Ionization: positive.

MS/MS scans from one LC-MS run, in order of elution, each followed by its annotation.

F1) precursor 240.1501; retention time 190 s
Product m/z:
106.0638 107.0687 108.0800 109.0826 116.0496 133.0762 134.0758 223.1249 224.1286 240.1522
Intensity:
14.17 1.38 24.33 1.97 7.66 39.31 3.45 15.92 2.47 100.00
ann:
[C7H8N+ from *Nc1ccccc1C] - [C7H10N+ from *Nc1ccccc1C] - [C8H6N+] [C8H9N2+ from *C(=N)Nc1ccccc1C] - [C15H15N2+ (loss of NH3)] - -
Annotation: Neutral formula C15H17N3 ([M+H]+); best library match Ditolylguanidine, SMILES Cc1ccccc1NC(=N)Nc1ccccc1C.

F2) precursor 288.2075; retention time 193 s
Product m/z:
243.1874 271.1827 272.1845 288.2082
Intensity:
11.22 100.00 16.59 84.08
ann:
[C16H23N2+ (loss of CH3NO)] [C17H23N2O+ (loss of NH3)] - [C17H26N3O+ precursor]
Annotation: Likely formula C17H25N3O ([M+H]+, ion C17H26N3O+). Estimated probability 0.97.
Ranked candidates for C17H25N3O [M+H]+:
  NC(=O)CCCCCCCCCc1nc2ccccc2[nH]1 (in silico), p=0.14
  not listed, p=0.86

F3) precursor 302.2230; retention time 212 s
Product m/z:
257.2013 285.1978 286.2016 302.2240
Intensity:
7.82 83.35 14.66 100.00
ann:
[C17H25N2+ (loss of CH3NO)] [C18H25N2O+ (loss of NH3)] - [C18H28N3O+ precursor]
Annotation: Best formula C18H27N3O as [M+H]+; not identified further.

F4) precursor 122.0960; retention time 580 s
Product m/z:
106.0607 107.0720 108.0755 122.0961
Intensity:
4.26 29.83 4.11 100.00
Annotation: Likely formula C8H11N ([M+H]+, ion C8H12N+). Estimated probability 0.99.
Ranked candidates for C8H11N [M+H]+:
  N,N-Dimethylaniline, CN(C)c1ccccc1, p=0.30
  N,4-dimethylaniline, CNc1ccc(C)cc1, p=0.06
  N,3-dimethylaniline, CNc1cccc(C)c1, p=0.03
  N,2-dimethylaniline, CNc1ccccc1C, p=0.03
  not listed, p=0.58
